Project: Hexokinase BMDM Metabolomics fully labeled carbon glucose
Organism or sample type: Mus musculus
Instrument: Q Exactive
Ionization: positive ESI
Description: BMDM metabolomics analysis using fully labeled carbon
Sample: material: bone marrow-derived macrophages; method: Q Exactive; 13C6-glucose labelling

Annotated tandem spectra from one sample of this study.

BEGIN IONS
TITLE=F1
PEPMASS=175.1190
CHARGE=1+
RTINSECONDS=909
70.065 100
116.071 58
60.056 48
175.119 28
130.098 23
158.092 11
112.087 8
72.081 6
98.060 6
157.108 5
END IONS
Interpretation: [M+H]+, C6H14N4O2, N=C(N)NCCCC(N)C(=O)O, Arginine [level 2]. (Organic acids and derivatives > Carboxylic acids and derivatives).
Peak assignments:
- 175.119 C6H15N4O2+ precursor
- 158.092 C6H12N3O2+ (loss of NH3)
- 157.108 C6H13N4O+ (loss of H2O)
- 130.098 C5H12N3O+ (loss of CH3NO)
- 116.071 C5H10NO2+ (*CCCC(N)C(=O)O)
- 112.087 C5H10N3+ (loss of CH5NO2)
- 98.060 C5H8NO+ (loss of CH7N3O)
- 72.081 C4H10N+
- 70.065 C4H8N+

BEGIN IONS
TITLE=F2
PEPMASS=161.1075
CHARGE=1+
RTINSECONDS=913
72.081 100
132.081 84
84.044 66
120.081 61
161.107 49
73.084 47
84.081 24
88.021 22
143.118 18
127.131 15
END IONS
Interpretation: Composition C10H13N2+; not identified further.
Peak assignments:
- 161.107 C10H13N2+ precursor
- 132.081 C9H10N+ (loss of CH3N)
- 120.081 C8H10N+ (loss of C2H3N)
- 84.081 C5H10N+ (loss of C5H3N)
- 72.081 C4H10N+ (loss of C6H3N)

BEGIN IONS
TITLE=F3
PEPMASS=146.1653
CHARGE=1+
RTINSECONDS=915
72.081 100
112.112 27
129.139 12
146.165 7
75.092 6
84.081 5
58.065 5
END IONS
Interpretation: Neutral formula C7H19N3 ([M+H]+); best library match spermidine, SMILES NCCCCNCCCN. Class: Organic nitrogen compounds / Organonitrogen compounds.
Peak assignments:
- 146.165 C7H20N3+ precursor
- 129.139 C7H17N2+ (loss of NH3)
- 75.092 C3H11N2+ (loss of C4H9N)
- 72.081 C4H10N+ (*CCCCN)
- 58.065 C3H8N+ (loss of C4H12N2)

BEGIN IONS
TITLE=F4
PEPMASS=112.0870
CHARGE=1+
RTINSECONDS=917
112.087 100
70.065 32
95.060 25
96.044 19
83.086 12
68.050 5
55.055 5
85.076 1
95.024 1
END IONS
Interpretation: C5H10N3+; most likely C5H9N3 as [M+H]+. No structure assigned.
Candidates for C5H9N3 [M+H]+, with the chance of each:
- 2,5-dihydropyrrole-1-carboximidamide, N=C(N)N1CC=CC1, p=0.23
- 5-imino-3,4-dihydro-2H-pyridin-6-amine, N=C1CCCN=C1N, p=0.13
- 6-methyl-4,5-dihydropyrimidin-2-amine, CC1=NC(N)=NCC1, p=0.07
- other, p=0.57
Peak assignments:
- 112.087 C5H10N3+ precursor
- 95.060 C5H7N2+ (loss of NH3)
- 85.076 C4H9N2+ (loss of HCN)
- 70.065 C4H8N+ (loss of CH2N2)
- 68.050 C4H6N+ (loss of CH4N2)
- 55.055 C4H7+ (loss of CH3N3)

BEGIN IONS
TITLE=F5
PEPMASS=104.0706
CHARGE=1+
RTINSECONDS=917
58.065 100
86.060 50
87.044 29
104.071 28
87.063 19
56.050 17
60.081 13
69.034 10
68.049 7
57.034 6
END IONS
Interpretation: Composition C4H10NO2+; not identified further.
Peak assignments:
- 104.071 C4H10NO2+ precursor
- 87.044 C4H7O2+ (loss of NH3)
- 86.060 C4H8NO+ (loss of H2O)
- 69.034 C4H5O+ (loss of H2O + NH3)
- 68.049 C4H6N+ (loss of 2 H2O)
- 60.081 C3H10N+ (loss of CO2)
- 58.065 C3H8N+ (loss of CH2O2)
- 57.034 C3H5O+ (loss of CH5NO)
- 56.050 C3H6N+ (loss of CH4O2)

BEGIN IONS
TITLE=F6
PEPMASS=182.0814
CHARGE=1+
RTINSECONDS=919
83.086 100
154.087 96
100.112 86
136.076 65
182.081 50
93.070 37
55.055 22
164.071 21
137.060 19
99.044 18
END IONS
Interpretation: Composition C9H12NO3+; not identified further.
Candidates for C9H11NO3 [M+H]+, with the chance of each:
- Tyrosine, NC(Cc1ccc(O)cc1)C(=O)O, p=0.16
- CC12C(=O)N=C(O)C1C1CCC2O1, p=0.05
- other, p=0.79
Peak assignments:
- 182.081 C9H12NO3+ precursor
- 164.071 C9H10NO2+ (loss of H2O)
- 154.087 C8H12NO2+ (loss of CO)
- 137.060 C8H9O2+ (loss of CH3NO)
- 136.076 C8H10NO+ (loss of CH2O2)
- 99.044 C5H7O2+ (loss of C4H5NO)
- 93.070 C7H9+ (loss of C2H3NO3)
- 83.086 C6H11+ (loss of C3HNO3)
- 55.055 C4H7+

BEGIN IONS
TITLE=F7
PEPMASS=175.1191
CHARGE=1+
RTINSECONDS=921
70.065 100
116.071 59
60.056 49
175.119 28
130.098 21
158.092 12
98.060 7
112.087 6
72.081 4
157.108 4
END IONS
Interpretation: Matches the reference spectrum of Arginine. Formula C6H14N4O2, ion [M+H]+, structure C(CCC(N)C(=O)O)NC(=N)N. Class: Organic acids and derivatives / Carboxylic acids and derivatives.
Peak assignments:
- 175.119 C6H15N4O2+ precursor
- 158.092 C6H12N3O2+ (loss of NH3)
- 157.108 C6H13N4O+ (loss of H2O)
- 130.098 C5H12N3O+ (loss of CH3NO)
- 116.071 C5H10NO2+ (*CCCC(N)C(=O)O)
- 112.087 C5H10N3+ (loss of CH5NO2)
- 98.060 C5H8NO+ (loss of CH7N3O)
- 72.081 C4H10N+
- 70.065 C4H8N+

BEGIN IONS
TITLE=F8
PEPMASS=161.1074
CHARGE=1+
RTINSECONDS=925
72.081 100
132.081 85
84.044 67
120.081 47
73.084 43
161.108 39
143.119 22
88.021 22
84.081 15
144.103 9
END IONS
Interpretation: Composition C10H13N2+; not identified further.
Peak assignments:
- 161.108 C10H13N2+ precursor
- 132.081 C9H10N+ (loss of CH3N)
- 120.081 C8H10N+ (loss of C2H3N)
- 84.081 C5H10N+ (loss of C5H3N)
- 72.081 C4H10N+ (loss of C6H3N)

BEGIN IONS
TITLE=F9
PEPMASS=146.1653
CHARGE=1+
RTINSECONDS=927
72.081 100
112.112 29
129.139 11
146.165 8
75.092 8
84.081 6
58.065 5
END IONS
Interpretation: Putatively spermidine (C7H19N3, [M+H]+): NCCCCNCCCN. (Organic nitrogen compounds / Organonitrogen compounds).
Peak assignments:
- 146.165 C7H20N3+ precursor
- 129.139 C7H17N2+ (loss of NH3)
- 75.092 C3H11N2+ (loss of C4H9N)
- 72.081 C4H10N+ (*CCCCN)
- 58.065 C3H8N+ (loss of C4H12N2)

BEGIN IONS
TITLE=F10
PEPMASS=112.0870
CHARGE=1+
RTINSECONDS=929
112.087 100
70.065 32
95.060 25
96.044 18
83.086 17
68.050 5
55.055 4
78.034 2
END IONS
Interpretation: C5H10N3+; most likely C5H9N3 as [M+H]+. No structure assigned.
Candidates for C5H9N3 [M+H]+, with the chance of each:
- 2,5-dihydropyrrole-1-carboximidamide, N=C(N)N1CC=CC1, p=0.23
- 5-imino-3,4-dihydro-2H-pyridin-6-amine, N=C1CCCN=C1N, p=0.13
- 6-methyl-4,5-dihydropyrimidin-2-amine, CC1=NC(N)=NCC1, p=0.07
- other, p=0.57
Peak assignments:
- 112.087 C5H10N3+ precursor
- 95.060 C5H7N2+ (loss of NH3)
- 70.065 C4H8N+ (loss of CH2N2)
- 68.050 C4H6N+ (loss of CH4N2)
- 55.055 C4H7+ (loss of CH3N3)

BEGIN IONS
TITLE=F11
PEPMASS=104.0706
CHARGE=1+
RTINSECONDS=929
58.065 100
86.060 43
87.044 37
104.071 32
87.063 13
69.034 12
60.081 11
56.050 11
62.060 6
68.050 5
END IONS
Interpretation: C4H10NO2+; most likely C4H9NO2 as [M+H]+. No structure assigned.
Peak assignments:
- 104.071 C4H10NO2+ precursor
- 87.044 C4H7O2+ (loss of NH3)
- 86.060 C4H8NO+ (loss of H2O)
- 69.034 C4H5O+ (loss of H2O + NH3)
- 68.050 C4H6N+ (loss of 2 H2O)
- 62.060 C2H8NO+ (loss of C2H2O)
- 60.081 C3H10N+ (loss of CO2)
- 58.065 C3H8N+ (loss of CH2O2)
- 56.050 C3H6N+ (loss of CH4O2)

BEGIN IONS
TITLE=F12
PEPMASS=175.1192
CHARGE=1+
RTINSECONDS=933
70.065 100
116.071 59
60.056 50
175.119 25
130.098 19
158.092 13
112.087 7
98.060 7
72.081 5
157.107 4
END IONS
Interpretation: Level 2: Arginine | C6H14N4O2 | [M+H]+ | N=C(N)NCCCC(N)C(=O)O. Compound class: Carboxylic acids and derivatives.
Peak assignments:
- 175.119 C6H15N4O2+ precursor
- 158.092 C6H12N3O2+ (loss of NH3)
- 130.098 C5H12N3O+ (loss of CH3NO)
- 116.071 C5H10NO2+ (*CCCC(N)C(=O)O)
- 112.087 C5H10N3+ (loss of CH5NO2)
- 98.060 C5H8NO+ (loss of CH7N3O)
- 72.081 C4H10N+
- 70.065 C4H8N+

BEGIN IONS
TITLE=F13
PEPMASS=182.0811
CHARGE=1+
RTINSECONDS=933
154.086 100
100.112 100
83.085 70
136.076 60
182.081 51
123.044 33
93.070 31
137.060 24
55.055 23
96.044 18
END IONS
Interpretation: Composition C9H12NO3+; not identified further.
Candidates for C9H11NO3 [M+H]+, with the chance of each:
- Tyrosine, NC(Cc1ccc(O)cc1)C(=O)O, p=0.15
- CC12C(=O)N=C(O)C1C1CCC2O1, p=0.05
- other, p=0.80
Peak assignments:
- 182.081 C9H12NO3+ precursor
- 154.086 C8H12NO2+ (loss of CO)
- 137.060 C8H9O2+ (loss of CH3NO)
- 136.076 C8H10NO+ (loss of CH2O2)
- 123.044 C7H7O2+ (loss of C2H5NO)
- 96.044 C5H6NO+ (loss of C4H6O2)
- 93.070 C7H9+ (loss of C2H3NO3)
- 83.085 C6H11+ (loss of C3HNO3)
- 55.055 C4H7+

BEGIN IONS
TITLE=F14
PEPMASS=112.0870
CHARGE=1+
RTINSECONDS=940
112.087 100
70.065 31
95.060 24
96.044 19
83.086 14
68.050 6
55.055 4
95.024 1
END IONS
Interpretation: C5H10N3+; most likely C5H9N3 as [M+H]+. No structure assigned.
Candidates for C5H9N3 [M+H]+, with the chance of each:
- 2,5-dihydropyrrole-1-carboximidamide, N=C(N)N1CC=CC1, p=0.23
- 5-imino-3,4-dihydro-2H-pyridin-6-amine, N=C1CCCN=C1N, p=0.13
- 6-methyl-4,5-dihydropyrimidin-2-amine, CC1=NC(N)=NCC1, p=0.07
- other, p=0.57
Peak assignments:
- 112.087 C5H10N3+ precursor
- 95.060 C5H7N2+ (loss of NH3)
- 70.065 C4H8N+ (loss of CH2N2)
- 68.050 C4H6N+ (loss of CH4N2)
- 55.055 C4H7+ (loss of CH3N3)

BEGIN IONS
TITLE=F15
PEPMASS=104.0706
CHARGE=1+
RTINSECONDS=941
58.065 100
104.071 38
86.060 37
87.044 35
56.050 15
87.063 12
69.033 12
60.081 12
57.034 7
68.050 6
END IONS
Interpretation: Composition C4H10NO2+; not identified further.
Peak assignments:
- 104.071 C4H10NO2+ precursor
- 87.044 C4H7O2+ (loss of NH3)
- 86.060 C4H8NO+ (loss of H2O)
- 69.033 C4H5O+ (loss of H2O + NH3)
- 68.050 C4H6N+ (loss of 2 H2O)
- 60.081 C3H10N+ (loss of CO2)
- 58.065 C3H8N+ (loss of CH2O2)
- 57.034 C3H5O+ (loss of CH5NO)
- 56.050 C3H6N+ (loss of CH4O2)

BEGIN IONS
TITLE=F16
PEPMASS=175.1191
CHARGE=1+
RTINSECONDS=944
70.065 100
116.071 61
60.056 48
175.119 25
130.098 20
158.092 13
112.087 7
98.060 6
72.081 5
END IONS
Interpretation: Arginine, C6H14N4O2, [M+H]+, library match (level 2). SMILES N=C(N)NCCCC(N)C(=O)O. Compound class: Organic acids and derivatives > Carboxylic acids and derivatives.
Peak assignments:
- 175.119 C6H15N4O2+ precursor
- 158.092 C6H12N3O2+ (loss of NH3)
- 130.098 C5H12N3O+ (loss of CH3NO)
- 116.071 C5H10NO2+ (*CCCC(N)C(=O)O)
- 112.087 C5H10N3+ (loss of CH5NO2)
- 98.060 C5H8NO+ (loss of CH7N3O)
- 72.081 C4H10N+
- 70.065 C4H8N+

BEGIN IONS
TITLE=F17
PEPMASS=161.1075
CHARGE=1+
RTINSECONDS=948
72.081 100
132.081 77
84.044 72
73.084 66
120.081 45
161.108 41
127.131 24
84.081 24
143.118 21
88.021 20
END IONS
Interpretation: Composition C10H13N2+; not identified further.
Peak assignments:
- 161.108 C10H13N2+ precursor
- 132.081 C9H10N+ (loss of CH3N)
- 120.081 C8H10N+ (loss of C2H3N)
- 84.081 C5H10N+ (loss of C5H3N)
- 72.081 C4H10N+ (loss of C6H3N)

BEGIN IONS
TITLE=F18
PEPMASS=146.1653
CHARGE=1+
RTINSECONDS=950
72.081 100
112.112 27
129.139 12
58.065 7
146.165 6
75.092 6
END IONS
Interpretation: Putatively spermidine (C7H19N3, [M+H]+): C(N)CCNCCCCN. Compound class: Organic nitrogen compounds / Organonitrogen compounds.
Peak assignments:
- 146.165 C7H20N3+ precursor
- 129.139 C7H17N2+ (loss of NH3)
- 75.092 C3H11N2+ (loss of C4H9N)
- 72.081 C4H10N+ (*CCCCN)
- 58.065 C3H8N+ (loss of C4H12N2)

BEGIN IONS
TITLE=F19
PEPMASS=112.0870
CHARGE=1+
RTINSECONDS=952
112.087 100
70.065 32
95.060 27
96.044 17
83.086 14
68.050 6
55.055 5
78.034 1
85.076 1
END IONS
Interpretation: C5H10N3+; most likely C5H9N3 as [M+H]+. No structure assigned.
Candidates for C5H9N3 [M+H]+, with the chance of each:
- 2,5-dihydropyrrole-1-carboximidamide, N=C(N)N1CC=CC1, p=0.23
- 5-imino-3,4-dihydro-2H-pyridin-6-amine, N=C1CCCN=C1N, p=0.13
- 6-methyl-4,5-dihydropyrimidin-2-amine, CC1=NC(N)=NCC1, p=0.07
- other, p=0.57
Peak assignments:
- 112.087 C5H10N3+ precursor
- 95.060 C5H7N2+ (loss of NH3)
- 85.076 C4H9N2+ (loss of HCN)
- 70.065 C4H8N+ (loss of CH2N2)
- 68.050 C4H6N+ (loss of CH4N2)
- 55.055 C4H7+ (loss of CH3N3)

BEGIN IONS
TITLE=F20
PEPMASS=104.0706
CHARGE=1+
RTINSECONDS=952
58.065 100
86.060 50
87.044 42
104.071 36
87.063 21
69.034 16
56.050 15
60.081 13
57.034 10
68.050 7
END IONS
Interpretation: Composition C4H10NO2+; not identified further.
Peak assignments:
- 104.071 C4H10NO2+ precursor
- 87.044 C4H7O2+ (loss of NH3)
- 86.060 C4H8NO+ (loss of H2O)
- 69.034 C4H5O+ (loss of H2O + NH3)
- 68.050 C4H6N+ (loss of 2 H2O)
- 60.081 C3H10N+ (loss of CO2)
- 58.065 C3H8N+ (loss of CH2O2)
- 57.034 C3H5O+ (loss of CH5NO)
- 56.050 C3H6N+ (loss of CH4O2)

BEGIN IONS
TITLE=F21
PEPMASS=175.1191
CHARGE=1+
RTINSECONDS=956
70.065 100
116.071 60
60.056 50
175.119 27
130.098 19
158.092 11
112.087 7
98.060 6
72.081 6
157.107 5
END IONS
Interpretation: Arginine, C6H14N4O2, [M+H]+, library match (level 2). SMILES N=C(N)NCCCC(N)C(=O)O. Class: Organic acids and derivatives / Carboxylic acids and derivatives.
Peak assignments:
- 175.119 C6H15N4O2+ precursor
- 158.092 C6H12N3O2+ (loss of NH3)
- 157.107 C6H13N4O+ (loss of H2O)
- 130.098 C5H12N3O+ (loss of CH3NO)
- 116.071 C5H10NO2+ (*CCCC(N)C(=O)O)
- 112.087 C5H10N3+ (loss of CH5NO2)
- 72.081 C4H10N+
- 70.065 C4H8N+

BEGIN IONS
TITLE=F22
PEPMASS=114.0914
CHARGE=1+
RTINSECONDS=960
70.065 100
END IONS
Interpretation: C6H12NO+; most likely C6H11NO as [M+H]+. No structure assigned.
Candidates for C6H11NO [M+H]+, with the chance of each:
- 2,4,5-trimethyl-2,5-dihydro-1,3-oxazole, CC1=NC(C)OC1C, p=0.26
- other, p=0.74
Peak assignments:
- 70.065 C4H8N+ (loss of C2H4O)

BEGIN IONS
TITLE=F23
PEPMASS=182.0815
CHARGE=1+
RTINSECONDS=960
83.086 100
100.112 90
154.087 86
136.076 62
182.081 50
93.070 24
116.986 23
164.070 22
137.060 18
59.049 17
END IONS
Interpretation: Composition C9H12NO3+; not identified further.
Candidates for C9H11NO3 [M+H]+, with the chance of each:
- Tyrosine, NC(Cc1ccc(O)cc1)C(=O)O, p=0.16
- CC12C(=O)N=C(O)C1C1CCC2O1, p=0.05
- other, p=0.79
Peak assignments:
- 182.081 C9H12NO3+ precursor
- 164.070 C9H10NO2+ (loss of H2O)
- 154.087 C8H12NO2+ (loss of CO)
- 137.060 C8H9O2+ (loss of CH3NO)
- 136.076 C8H10NO+ (loss of CH2O2)
- 93.070 C7H9+ (loss of C2H3NO3)
- 83.086 C6H11+ (loss of C3HNO3)
- 59.049 C3H7O+

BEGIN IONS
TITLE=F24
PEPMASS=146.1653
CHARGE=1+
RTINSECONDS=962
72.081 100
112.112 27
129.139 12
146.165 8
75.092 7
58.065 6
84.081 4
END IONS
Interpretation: spermidine, C7H19N3, [M+H]+, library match (level 2). SMILES NCCCCNCCCN. Compound class: Organonitrogen compounds.
Peak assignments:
- 146.165 C7H20N3+ precursor
- 129.139 C7H17N2+ (loss of NH3)
- 75.092 C3H11N2+ (loss of C4H9N)
- 72.081 C4H10N+ (*CCCCN)
- 58.065 C3H8N+ (loss of C4H12N2)

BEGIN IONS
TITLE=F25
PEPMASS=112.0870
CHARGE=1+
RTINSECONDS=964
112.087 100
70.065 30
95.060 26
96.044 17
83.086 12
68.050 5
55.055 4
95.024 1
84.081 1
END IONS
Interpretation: C5H10N3+; most likely C5H9N3 as [M+H]+. No structure assigned.
Candidates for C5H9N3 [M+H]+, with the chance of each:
- 2,5-dihydropyrrole-1-carboximidamide, N=C(N)N1CC=CC1, p=0.23
- 5-imino-3,4-dihydro-2H-pyridin-6-amine, N=C1CCCN=C1N, p=0.13
- 6-methyl-4,5-dihydropyrimidin-2-amine, CC1=NC(N)=NCC1, p=0.07
- other, p=0.57
Peak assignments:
- 112.087 C5H10N3+ precursor
- 95.060 C5H7N2+ (loss of NH3)
- 70.065 C4H8N+ (loss of CH2N2)
- 68.050 C4H6N+ (loss of CH4N2)
- 55.055 C4H7+ (loss of CH3N3)

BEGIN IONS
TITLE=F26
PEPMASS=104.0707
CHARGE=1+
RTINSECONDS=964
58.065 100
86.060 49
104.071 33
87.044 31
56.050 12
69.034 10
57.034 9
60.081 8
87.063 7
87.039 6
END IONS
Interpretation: C4H10NO2+; most likely C4H9NO2 as [M+H]+. No structure assigned.
Peak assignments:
- 104.071 C4H10NO2+ precursor
- 87.044 C4H7O2+ (loss of NH3)
- 86.060 C4H8NO+ (loss of H2O)
- 69.034 C4H5O+ (loss of H2O + NH3)
- 60.081 C3H10N+ (loss of CO2)
- 58.065 C3H8N+ (loss of CH2O2)
- 57.034 C3H5O+ (loss of CH5NO)
- 56.050 C3H6N+ (loss of CH4O2)

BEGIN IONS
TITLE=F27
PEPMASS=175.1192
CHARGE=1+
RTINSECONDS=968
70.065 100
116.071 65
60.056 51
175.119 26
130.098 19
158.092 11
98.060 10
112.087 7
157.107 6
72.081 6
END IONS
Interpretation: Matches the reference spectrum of Arginine. Formula C6H14N4O2, ion [M+H]+, structure C(N)(CCCNC(=N)N)C(=O)O. (Carboxylic acids and derivatives).
Peak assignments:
- 175.119 C6H15N4O2+ precursor
- 158.092 C6H12N3O2+ (loss of NH3)
- 130.098 C5H12N3O+ (loss of CH3NO)
- 116.071 C5H10NO2+ (*CCCC(N)C(=O)O)
- 112.087 C5H10N3+ (loss of CH5NO2)
- 98.060 C5H8NO+ (loss of CH7N3O)
- 72.081 C4H10N+
- 70.065 C4H8N+

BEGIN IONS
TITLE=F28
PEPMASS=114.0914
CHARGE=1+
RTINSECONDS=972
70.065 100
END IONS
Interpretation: C6H12NO+; most likely C6H11NO as [M+H]+. No structure assigned.
Candidates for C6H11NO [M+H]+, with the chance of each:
- 2,4,5-trimethyl-2,5-dihydro-1,3-oxazole, CC1=NC(C)OC1C, p=0.26
- other, p=0.74
Peak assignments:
- 70.065 C4H8N+ (loss of C2H4O)

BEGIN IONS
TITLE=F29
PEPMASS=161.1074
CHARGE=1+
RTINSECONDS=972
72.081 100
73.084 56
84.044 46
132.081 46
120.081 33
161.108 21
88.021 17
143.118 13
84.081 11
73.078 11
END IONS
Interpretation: Composition C10H13N2+; not identified further.
Peak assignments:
- 161.108 C10H13N2+ precursor
- 132.081 C9H10N+ (loss of CH3N)
- 120.081 C8H10N+ (loss of C2H3N)
- 84.081 C5H10N+ (loss of C5H3N)
- 72.081 C4H10N+ (loss of C6H3N)

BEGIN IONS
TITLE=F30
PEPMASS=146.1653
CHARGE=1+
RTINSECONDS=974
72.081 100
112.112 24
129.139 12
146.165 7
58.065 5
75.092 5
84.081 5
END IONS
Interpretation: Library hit: spermidine; C7H19N3; [M+H]+; NCCCCNCCCN. (Organic nitrogen compounds / Organonitrogen compounds).
Peak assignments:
- 146.165 C7H20N3+ precursor
- 129.139 C7H17N2+ (loss of NH3)
- 75.092 C3H11N2+ (loss of C4H9N)
- 72.081 C4H10N+ (*CCCCN)
- 58.065 C3H8N+ (loss of C4H12N2)

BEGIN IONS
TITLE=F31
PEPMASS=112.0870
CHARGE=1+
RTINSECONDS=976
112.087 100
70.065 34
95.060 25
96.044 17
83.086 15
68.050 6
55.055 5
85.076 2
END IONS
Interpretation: C5H10N3+; most likely C5H9N3 as [M+H]+. No structure assigned.
Candidates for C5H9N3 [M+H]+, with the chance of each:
- 2,5-dihydropyrrole-1-carboximidamide, N=C(N)N1CC=CC1, p=0.23
- 5-imino-3,4-dihydro-2H-pyridin-6-amine, N=C1CCCN=C1N, p=0.13
- 6-methyl-4,5-dihydropyrimidin-2-amine, CC1=NC(N)=NCC1, p=0.07
- other, p=0.57
Peak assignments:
- 112.087 C5H10N3+ precursor
- 95.060 C5H7N2+ (loss of NH3)
- 85.076 C4H9N2+ (loss of HCN)
- 70.065 C4H8N+ (loss of CH2N2)
- 68.050 C4H6N+ (loss of CH4N2)
- 55.055 C4H7+ (loss of CH3N3)

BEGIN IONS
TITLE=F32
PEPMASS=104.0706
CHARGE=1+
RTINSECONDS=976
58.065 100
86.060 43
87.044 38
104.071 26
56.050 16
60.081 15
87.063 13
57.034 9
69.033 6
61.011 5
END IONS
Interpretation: Composition C4H10NO2+; not identified further.
Peak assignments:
- 104.071 C4H10NO2+ precursor
- 87.044 C4H7O2+ (loss of NH3)
- 86.060 C4H8NO+ (loss of H2O)
- 69.033 C4H5O+ (loss of H2O + NH3)
- 60.081 C3H10N+ (loss of CO2)
- 58.065 C3H8N+ (loss of CH2O2)
- 57.034 C3H5O+ (loss of CH5NO)
- 56.050 C3H6N+ (loss of CH4O2)

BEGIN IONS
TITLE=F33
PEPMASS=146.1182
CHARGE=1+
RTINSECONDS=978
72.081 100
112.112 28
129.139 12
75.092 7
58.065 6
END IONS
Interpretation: Composition C7H16NO2+; not identified further. Class: Carboxylic acids and derivatives.
Peak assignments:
- 72.081 C4H10N+ (loss of C3H6O2)
- 58.065 C3H8N+ (loss of C4H8O2)

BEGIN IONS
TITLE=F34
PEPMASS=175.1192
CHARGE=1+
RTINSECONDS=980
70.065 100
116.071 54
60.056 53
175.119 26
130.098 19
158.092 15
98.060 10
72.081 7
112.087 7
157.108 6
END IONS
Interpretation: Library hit: Arginine; C6H14N4O2; [M+H]+; N=C(N)NCCCC(N)C(=O)O. (Carboxylic acids and derivatives).
Peak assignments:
- 175.119 C6H15N4O2+ precursor
- 158.092 C6H12N3O2+ (loss of NH3)
- 157.108 C6H13N4O+ (loss of H2O)
- 130.098 C5H12N3O+ (loss of CH3NO)
- 116.071 C5H10NO2+ (*CCCC(N)C(=O)O)
- 112.087 C5H10N3+ (loss of CH5NO2)
- 72.081 C4H10N+
- 70.065 C4H8N+

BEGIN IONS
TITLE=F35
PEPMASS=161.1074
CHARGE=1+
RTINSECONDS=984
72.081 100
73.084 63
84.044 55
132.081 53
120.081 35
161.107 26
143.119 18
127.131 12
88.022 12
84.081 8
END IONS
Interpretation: Composition C10H13N2+; not identified further.
Peak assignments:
- 161.107 C10H13N2+ precursor
- 132.081 C9H10N+ (loss of CH3N)
- 120.081 C8H10N+ (loss of C2H3N)
- 84.081 C5H10N+ (loss of C5H3N)
- 72.081 C4H10N+ (loss of C6H3N)

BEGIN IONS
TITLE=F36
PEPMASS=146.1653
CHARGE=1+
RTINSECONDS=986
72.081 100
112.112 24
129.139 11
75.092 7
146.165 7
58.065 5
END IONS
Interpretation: Putatively spermidine (C7H19N3, [M+H]+): C(CCCN)NCCCN No standard was run, so an isomer is possible. (Organonitrogen compounds).
Peak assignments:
- 146.165 C7H20N3+ precursor
- 129.139 C7H17N2+ (loss of NH3)
- 75.092 C3H11N2+ (loss of C4H9N)
- 72.081 C4H10N+ (*CCCCN)
- 58.065 C3H8N+ (loss of C4H12N2)

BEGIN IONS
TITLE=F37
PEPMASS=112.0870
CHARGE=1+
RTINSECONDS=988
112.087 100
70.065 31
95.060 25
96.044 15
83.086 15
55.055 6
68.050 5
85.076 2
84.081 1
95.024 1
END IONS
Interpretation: C5H10N3+; most likely C5H9N3 as [M+H]+. No structure assigned.
Candidates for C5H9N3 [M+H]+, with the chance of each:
- 2,5-dihydropyrrole-1-carboximidamide, N=C(N)N1CC=CC1, p=0.23
- 5-imino-3,4-dihydro-2H-pyridin-6-amine, N=C1CCCN=C1N, p=0.13
- 6-methyl-4,5-dihydropyrimidin-2-amine, CC1=NC(N)=NCC1, p=0.07
- other, p=0.57
Peak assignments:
- 112.087 C5H10N3+ precursor
- 95.060 C5H7N2+ (loss of NH3)
- 85.076 C4H9N2+ (loss of HCN)
- 70.065 C4H8N+ (loss of CH2N2)
- 68.050 C4H6N+ (loss of CH4N2)
- 55.055 C4H7+ (loss of CH3N3)

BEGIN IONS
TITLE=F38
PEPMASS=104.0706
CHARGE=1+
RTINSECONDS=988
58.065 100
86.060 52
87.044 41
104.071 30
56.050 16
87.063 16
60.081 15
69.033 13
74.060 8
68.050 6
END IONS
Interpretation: Composition C4H10NO2+; not identified further.
Peak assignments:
- 104.071 C4H10NO2+ precursor
- 87.044 C4H7O2+ (loss of NH3)
- 86.060 C4H8NO+ (loss of H2O)
- 74.060 C3H8NO+ (loss of CH2O)
- 69.033 C4H5O+ (loss of H2O + NH3)
- 68.050 C4H6N+ (loss of 2 H2O)
- 60.081 C3H10N+ (loss of CO2)
- 58.065 C3H8N+ (loss of CH2O2)
- 56.050 C3H6N+ (loss of CH4O2)
